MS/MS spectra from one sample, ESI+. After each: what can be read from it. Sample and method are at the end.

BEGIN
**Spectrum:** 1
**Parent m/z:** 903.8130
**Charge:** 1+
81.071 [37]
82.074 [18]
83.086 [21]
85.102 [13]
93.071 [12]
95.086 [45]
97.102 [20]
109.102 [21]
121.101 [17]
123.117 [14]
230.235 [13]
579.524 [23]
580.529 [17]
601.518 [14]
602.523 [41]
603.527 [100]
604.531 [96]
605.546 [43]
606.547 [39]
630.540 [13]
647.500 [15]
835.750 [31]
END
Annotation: Composition C56H107N2O6+; not identified further. This ion alone may not settle the call. Observed at 16.4 min. Energy setting: 25.
Assigned peaks: 81.071: C6H9+; 83.086: C6H11+; 85.102: C6H13+; 93.071: C7H9+; 95.086: C7H11+; 97.102: C7H13+; 109.102: C8H13+; 121.101: C9H13+; 123.117: C9H15+; 601.518: C34H69N2O6+; 603.527: C38H69NO4+•; 604.531: C38H70NO4+; 606.547: C38H72NO4+

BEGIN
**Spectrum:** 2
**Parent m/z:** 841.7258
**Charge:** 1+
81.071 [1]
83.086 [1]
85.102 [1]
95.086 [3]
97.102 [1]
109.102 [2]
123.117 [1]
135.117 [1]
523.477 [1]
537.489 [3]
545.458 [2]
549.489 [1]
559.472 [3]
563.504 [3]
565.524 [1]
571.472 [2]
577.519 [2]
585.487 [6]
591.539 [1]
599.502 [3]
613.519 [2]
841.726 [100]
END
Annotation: C52H98NaO6+; most likely C52H98O6 as [M+Na]+. No structure assigned. Likely class: Glycerolipids. Observed at 16.4 min. Energy setting: 25.
Assigned peaks: 81.071: C6H9+; 83.086: C6H11+; 85.102: C6H13+; 95.086: C7H11+; 97.102: C7H13+; 109.102: C8H13+; 123.117: C9H15+; 135.117: C10H15+; 559.472: C34H64NaO4+; 563.504: C34H68NaO4+; 571.472: C35H64NaO4+; 577.519: C35H70NaO4+; 585.487: C36H66NaO4+; 591.539: C38H71O4+; 599.502: C37H68NaO4+; 613.519: C38H70NaO4+; 841.726: precursor

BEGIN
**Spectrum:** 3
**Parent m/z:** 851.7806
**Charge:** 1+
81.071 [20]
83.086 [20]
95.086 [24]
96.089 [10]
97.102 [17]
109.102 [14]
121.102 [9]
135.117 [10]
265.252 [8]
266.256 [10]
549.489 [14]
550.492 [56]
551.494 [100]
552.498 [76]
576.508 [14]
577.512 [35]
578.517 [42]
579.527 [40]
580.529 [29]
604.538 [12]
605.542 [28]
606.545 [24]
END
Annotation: Composition C52H103N2O6+; not identified further. This ion alone may not settle the call. Observed at 16.3 min. Energy setting: 25.
Assigned peaks: 81.071: C6H9+; 83.086: C6H11+; 95.086: C7H11+; 97.102: C7H13+; 109.102: C8H13+; 121.102: C9H13+; 135.117: C10H15+; 549.489: C35H65O4+; 578.517: C36H68NO4+; 605.542: C38H71NO4+•

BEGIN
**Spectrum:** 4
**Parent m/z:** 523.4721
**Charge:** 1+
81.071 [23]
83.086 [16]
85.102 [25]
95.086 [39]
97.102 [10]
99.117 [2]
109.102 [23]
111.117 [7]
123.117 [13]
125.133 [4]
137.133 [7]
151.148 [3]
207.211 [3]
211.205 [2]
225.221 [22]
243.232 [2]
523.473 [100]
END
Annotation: Ion formula probably C33H63O4+. Observed at 16.3 min. Energy setting: 25.
Assigned peaks: 81.071: C6H9+; 83.086: C6H11+; 85.102: C6H13+; 95.086: C7H11+; 97.102: C7H13+; 99.117: C7H15+; 109.102: C8H13+; 111.117: C8H15+; 123.117: C9H15+; 125.133: C9H17+; 137.133: C10H17+; 151.148: C11H19+; 207.211: C15H27+; 523.473: precursor

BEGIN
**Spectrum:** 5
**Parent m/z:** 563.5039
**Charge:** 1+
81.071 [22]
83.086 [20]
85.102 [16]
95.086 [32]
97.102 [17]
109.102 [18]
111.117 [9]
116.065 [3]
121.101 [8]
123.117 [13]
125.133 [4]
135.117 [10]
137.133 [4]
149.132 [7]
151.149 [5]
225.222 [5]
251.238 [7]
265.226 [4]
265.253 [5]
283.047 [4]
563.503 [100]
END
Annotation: Composition C36H67O4+; not identified further. Likely class: Glycerolipids. Observed at 16.5 min. Energy setting: 25.
Assigned peaks: 81.071: C6H9+; 83.086: C6H11+; 85.102: C6H13+; 95.086: C7H11+; 97.102: C7H13+; 109.102: C8H13+; 111.117: C8H15+; 121.101: C9H13+; 123.117: C9H15+; 125.133: C9H17+; 135.117: C10H15+; 137.133: C10H17+; 151.149: C11H19+; 225.222: C15H29O+; 251.238: C17H31O+; 265.253: C18H33O+; 563.503: precursor

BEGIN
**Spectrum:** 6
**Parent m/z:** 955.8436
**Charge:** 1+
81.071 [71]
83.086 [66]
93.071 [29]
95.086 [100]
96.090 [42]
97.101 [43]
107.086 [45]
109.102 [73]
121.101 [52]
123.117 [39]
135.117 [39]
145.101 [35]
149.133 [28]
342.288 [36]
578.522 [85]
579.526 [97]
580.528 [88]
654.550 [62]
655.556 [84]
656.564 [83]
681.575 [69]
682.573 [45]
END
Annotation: Composition C60H111N2O6+; not identified further. This ion alone may not settle the call. Observed at 16.5 min. Energy setting: 25.
Assigned peaks: 81.071: C6H9+; 83.086: C6H11+; 93.071: C7H9+; 95.086: C7H11+; 97.101: C7H13+; 107.086: C8H11+; 109.102: C8H13+; 121.101: C9H13+; 123.117: C9H15+; 135.117: C10H15+; 145.101: C11H13+; 149.133: C11H17+; 579.526: C39H67N2O+; 654.550: C42H72NO4+; 655.556: C42H73NO4+•; 656.564: C42H74NO4+

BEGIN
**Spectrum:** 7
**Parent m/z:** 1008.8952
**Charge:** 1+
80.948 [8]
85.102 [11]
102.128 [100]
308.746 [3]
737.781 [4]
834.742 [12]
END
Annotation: Composition C65H118NO6+; not identified further. Observed at 16.2 min. Energy setting: 25.
Assigned peaks: 85.102: C6H13+

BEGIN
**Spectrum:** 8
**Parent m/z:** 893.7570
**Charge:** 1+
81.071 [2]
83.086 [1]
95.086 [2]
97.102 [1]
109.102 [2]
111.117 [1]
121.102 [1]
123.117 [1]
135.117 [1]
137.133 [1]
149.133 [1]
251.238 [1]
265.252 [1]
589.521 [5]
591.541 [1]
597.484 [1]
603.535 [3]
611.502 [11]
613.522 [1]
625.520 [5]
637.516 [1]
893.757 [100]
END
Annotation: C56H102NaO6+; most likely C56H102O6 as [M+Na]+. No structure assigned. Observed at 16.5 min. Energy setting: 25.
Assigned peaks: 81.071: C6H9+; 83.086: C6H11+; 95.086: C7H11+; 97.102: C7H13+; 109.102: C8H13+; 111.117: C8H15+; 121.102: C9H13+; 123.117: C9H15+; 135.117: C10H15+; 137.133: C10H17+; 149.133: C11H17+; 251.238: C17H31O+; 603.535: C37H72NaO4+; 611.502: C38H68NaO4+; 613.522: C40H69O4+; 625.520: C39H70NaO4+; 893.757: precursor

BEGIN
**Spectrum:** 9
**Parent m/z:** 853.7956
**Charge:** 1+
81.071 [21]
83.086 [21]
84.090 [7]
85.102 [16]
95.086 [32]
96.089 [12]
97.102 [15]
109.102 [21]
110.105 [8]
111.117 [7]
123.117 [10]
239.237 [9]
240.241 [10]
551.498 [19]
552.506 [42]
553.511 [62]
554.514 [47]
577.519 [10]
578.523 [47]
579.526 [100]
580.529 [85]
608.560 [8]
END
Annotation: Composition C52H105N2O6+; not identified further. This ion alone may not settle the call. Observed at 16.6 min. Energy setting: 25.
Assigned peaks: 81.071: C6H9+; 83.086: C6H11+; 85.102: C6H13+; 95.086: C7H11+; 97.102: C7H13+; 109.102: C8H13+; 111.117: C8H15+; 123.117: C9H15+; 239.237: C16H31O+; 577.519: C32H69N2O6+

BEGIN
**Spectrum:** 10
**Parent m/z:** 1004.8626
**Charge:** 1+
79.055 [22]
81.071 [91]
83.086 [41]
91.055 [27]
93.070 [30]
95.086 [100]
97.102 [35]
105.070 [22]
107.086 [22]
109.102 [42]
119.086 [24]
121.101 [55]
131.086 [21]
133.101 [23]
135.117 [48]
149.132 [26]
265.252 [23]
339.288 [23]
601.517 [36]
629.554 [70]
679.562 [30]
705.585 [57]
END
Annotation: Level 3: TG 62:8 | C65H110O6 | [M+NH4]+. Observed at 16.5 min. Energy setting: 25.
Assigned peaks: 79.055: C6H7+; 81.071: C6H9+; 83.086: C6H11+; 91.055: C7H7+; 93.070: C7H9+; 95.086: C7H11+; 97.102: C7H13+; 105.070: C8H9+; 107.086: C8H11+; 109.102: C8H13+; 119.086: C9H11+; 121.101: C9H13+; 131.086: C10H11+; 133.101: C10H13+; 135.117: C10H15+; 149.132: C11H17+; 629.554: C41H73O4+; 705.585: C47H77O4+

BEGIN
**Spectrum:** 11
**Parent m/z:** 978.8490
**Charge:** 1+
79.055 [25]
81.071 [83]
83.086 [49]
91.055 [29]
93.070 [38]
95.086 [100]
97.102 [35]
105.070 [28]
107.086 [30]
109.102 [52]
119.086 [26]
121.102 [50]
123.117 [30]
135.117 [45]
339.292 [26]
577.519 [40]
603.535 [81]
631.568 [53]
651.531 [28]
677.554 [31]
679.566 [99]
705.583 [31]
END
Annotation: Level 3: TG 60:7 | C63H108O6 | [M+NH4]+. Observed at 16.5 min. Energy setting: 25.
Assigned peaks: 79.055: C6H7+; 81.071: C6H9+; 83.086: C6H11+; 91.055: C7H7+; 93.070: C7H9+; 95.086: C7H11+; 97.102: C7H13+; 105.070: C8H9+; 107.086: C8H11+; 109.102: C8H13+; 119.086: C9H11+; 121.102: C9H13+; 123.117: C9H15+; 135.117: C10H15+; 339.292: C21H39O3+; 631.568: C41H75O4+; 677.554: C45H73O4+; 705.583: C47H77O4+

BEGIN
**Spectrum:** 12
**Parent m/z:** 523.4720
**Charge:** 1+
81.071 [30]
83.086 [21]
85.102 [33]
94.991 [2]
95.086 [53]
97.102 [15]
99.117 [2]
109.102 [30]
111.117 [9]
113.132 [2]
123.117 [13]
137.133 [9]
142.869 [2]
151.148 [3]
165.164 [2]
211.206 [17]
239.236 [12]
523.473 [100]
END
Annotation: Ion formula probably C33H63O4+. Observed at 16.6 min. Energy setting: 25.
Assigned peaks: 81.071: C6H9+; 83.086: C6H11+; 85.102: C6H13+; 95.086: C7H11+; 97.102: C7H13+; 109.102: C8H13+; 111.117: C8H15+; 113.132: C8H17+; 123.117: C9H15+; 137.133: C10H17+; 151.148: C11H19+; 211.206: C14H27O+; 523.473: precursor

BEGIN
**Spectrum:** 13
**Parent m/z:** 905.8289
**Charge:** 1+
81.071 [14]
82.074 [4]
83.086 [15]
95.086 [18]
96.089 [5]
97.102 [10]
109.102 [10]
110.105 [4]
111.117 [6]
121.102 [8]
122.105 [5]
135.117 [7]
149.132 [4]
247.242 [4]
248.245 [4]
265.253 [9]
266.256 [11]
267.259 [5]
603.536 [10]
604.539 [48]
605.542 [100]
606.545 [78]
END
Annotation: Composition C56H109N2O6+; not identified further. This ion alone may not settle the call. Observed at 16.6 min. Energy setting: 25.
Assigned peaks: 81.071: C6H9+; 83.086: C6H11+; 95.086: C7H11+; 97.102: C7H13+; 109.102: C8H13+; 111.117: C8H15+; 121.102: C9H13+; 135.117: C10H15+; 605.542: C38H71NO4+•

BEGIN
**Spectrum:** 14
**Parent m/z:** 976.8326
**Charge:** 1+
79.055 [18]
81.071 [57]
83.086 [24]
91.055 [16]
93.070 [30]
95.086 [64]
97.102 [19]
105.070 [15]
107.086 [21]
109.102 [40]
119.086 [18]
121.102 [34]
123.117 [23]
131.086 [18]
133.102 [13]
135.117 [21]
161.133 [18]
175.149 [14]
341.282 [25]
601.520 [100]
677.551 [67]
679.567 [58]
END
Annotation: triacylglycerol; TG 60:8; C63H106O6; [M+NH4]+. Observed at 16.2 min. Energy setting: 25.
Assigned peaks: 79.055: C6H7+; 81.071: C6H9+; 83.086: C6H11+; 91.055: C7H7+; 93.070: C7H9+; 95.086: C7H11+; 97.102: C7H13+; 105.070: C8H9+; 107.086: C8H11+; 109.102: C8H13+; 119.086: C9H11+; 121.102: C9H13+; 123.117: C9H15+; 131.086: C10H11+; 133.102: C10H13+; 135.117: C10H15+; 161.133: C12H17+; 175.149: C13H19+; 601.520: C39H69O4+; 679.567: C45H75O4+

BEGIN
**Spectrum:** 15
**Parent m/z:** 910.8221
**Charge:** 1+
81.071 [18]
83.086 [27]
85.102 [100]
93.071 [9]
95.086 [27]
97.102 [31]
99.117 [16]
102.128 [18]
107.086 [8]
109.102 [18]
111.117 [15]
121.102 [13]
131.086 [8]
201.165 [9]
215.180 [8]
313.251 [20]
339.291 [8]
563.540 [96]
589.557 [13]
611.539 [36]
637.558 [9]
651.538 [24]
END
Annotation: C59H108NO5+; most likely C59H104O5 as [M+NH4]+. No structure assigned. Observed at 16.6 min. Energy setting: 25.
Assigned peaks: 81.071: C6H9+; 83.086: C6H11+; 85.102: C6H13+; 93.071: C7H9+; 95.086: C7H11+; 97.102: C7H13+; 99.117: C7H15+; 107.086: C8H11+; 109.102: C8H13+; 111.117: C8H15+; 121.102: C9H13+; 131.086: C10H11+; 201.165: C15H21+; 215.180: C16H23+; 339.291: C21H39O3+; 589.557: C39H73O3+; 637.558: C43H73O3+

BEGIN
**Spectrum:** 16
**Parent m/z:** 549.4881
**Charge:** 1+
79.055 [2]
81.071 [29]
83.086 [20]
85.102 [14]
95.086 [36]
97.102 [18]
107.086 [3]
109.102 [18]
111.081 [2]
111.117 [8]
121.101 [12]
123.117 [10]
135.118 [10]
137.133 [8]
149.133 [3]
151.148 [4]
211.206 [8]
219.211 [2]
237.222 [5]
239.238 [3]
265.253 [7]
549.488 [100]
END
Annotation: Composition C35H65O4+; not identified further. Observed at 16.6 min. Energy setting: 25.
Assigned peaks: 79.055: C6H7+; 81.071: C6H9+; 83.086: C6H11+; 85.102: C6H13+; 95.086: C7H11+; 97.102: C7H13+; 107.086: C8H11+; 109.102: C8H13+; 111.081: C7H11O+; 111.117: C8H15+; 121.101: C9H13+; 123.117: C9H15+; 135.118: C10H15+; 137.133: C10H17+; 149.133: C11H17+; 151.148: C11H19+; 211.206: C14H27O+; 219.211: C16H27+; 237.222: C16H29O+; 239.238: C16H31O+; 265.253: C18H33O+; 549.488: precursor

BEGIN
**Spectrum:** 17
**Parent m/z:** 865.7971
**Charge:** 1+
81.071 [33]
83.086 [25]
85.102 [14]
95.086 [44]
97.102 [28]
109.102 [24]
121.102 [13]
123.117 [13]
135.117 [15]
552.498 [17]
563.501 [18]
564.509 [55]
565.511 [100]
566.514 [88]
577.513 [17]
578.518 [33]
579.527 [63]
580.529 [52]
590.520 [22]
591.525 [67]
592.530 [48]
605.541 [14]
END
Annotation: Composition C53H105N2O6+; not identified further. This ion alone may not settle the call. Observed at 16.5 min. Energy setting: 25.
Assigned peaks: 81.071: C6H9+; 83.086: C6H11+; 85.102: C6H13+; 95.086: C7H11+; 97.102: C7H13+; 109.102: C8H13+; 121.102: C9H13+; 123.117: C9H15+; 135.117: C10H15+; 563.501: C31H67N2O6+; 578.518: C36H68NO4+; 591.525: C37H69NO4+•; 605.541: C38H71NO4+•

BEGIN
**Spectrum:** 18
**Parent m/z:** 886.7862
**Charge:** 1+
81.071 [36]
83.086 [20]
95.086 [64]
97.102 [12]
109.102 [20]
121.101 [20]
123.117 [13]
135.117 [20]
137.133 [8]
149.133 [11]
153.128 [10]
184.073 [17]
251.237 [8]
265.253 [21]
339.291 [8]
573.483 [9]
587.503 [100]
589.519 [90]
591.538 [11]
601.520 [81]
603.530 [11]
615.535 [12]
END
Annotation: [M+NH4]+ of TG 53:4, C56H100O6 (rule-based lipid annotation). Observed at 16.2 min. Energy setting: 25.
Assigned peaks: 81.071: C6H9+; 83.086: C6H11+; 95.086: C7H11+; 97.102: C7H13+; 109.102: C8H13+; 121.101: C9H13+; 123.117: C9H15+; 135.117: C10H15+; 137.133: C10H17+; 149.133: C11H17+; 153.128: C10H17O+; 265.253: C18H33O+; 339.291: C21H39O3+; 591.538: C38H71O4+

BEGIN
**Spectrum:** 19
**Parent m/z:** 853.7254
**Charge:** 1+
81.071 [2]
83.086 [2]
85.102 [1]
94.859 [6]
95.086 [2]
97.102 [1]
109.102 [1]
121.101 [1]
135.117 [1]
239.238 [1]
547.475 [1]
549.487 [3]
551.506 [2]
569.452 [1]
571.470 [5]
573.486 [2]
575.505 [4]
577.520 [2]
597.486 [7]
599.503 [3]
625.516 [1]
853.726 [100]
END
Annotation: C53H98NaO6+; most likely C53H98O6 as [M+Na]+. No structure assigned. Likely class: Glycerolipids. Observed at 16.4 min. Energy setting: 25.
Assigned peaks: 81.071: C6H9+; 83.086: C6H11+; 85.102: C6H13+; 95.086: C7H11+; 97.102: C7H13+; 109.102: C8H13+; 121.101: C9H13+; 135.117: C10H15+; 239.238: C16H31O+; 547.475: C35H63O4+; 549.487: C33H66NaO4+; 551.506: C35H67O4+; 573.486: C35H66NaO4+; 597.486: C37H66NaO4+; 599.503: C37H68NaO4+; 853.726: precursor

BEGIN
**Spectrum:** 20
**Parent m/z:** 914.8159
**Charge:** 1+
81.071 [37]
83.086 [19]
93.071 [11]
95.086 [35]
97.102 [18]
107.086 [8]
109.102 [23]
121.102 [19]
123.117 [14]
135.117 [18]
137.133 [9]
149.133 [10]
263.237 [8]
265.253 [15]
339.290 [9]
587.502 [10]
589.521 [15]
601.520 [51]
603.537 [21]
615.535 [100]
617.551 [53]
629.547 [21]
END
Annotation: triacylglycerol; TG 55:4; C58H104O6; [M+NH4]+. Observed at 16.5 min. Energy setting: 25.
Assigned peaks: 81.071: C6H9+; 83.086: C6H11+; 93.071: C7H9+; 95.086: C7H11+; 97.102: C7H13+; 107.086: C8H11+; 109.102: C8H13+; 121.102: C9H13+; 123.117: C9H15+; 135.117: C10H15+; 137.133: C10H17+; 149.133: C11H17+; 263.237: C18H31O+; 339.290: C21H39O3+; 589.521: C38H69O4+; 601.520: C39H69O4+; 603.537: C39H71O4+

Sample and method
Organism or sample type: Homo sapiens
Instrument: Thermo Q Exactive Orbitrap
Run details: genotype: STBD1 knockdown (shSTBD1); strain: RCC4; material: renal cancer cells; medium: DMEM with 10% fetal bovine serum; extract: methanol-chloroform lipid extraction; method: positive ion mode
Data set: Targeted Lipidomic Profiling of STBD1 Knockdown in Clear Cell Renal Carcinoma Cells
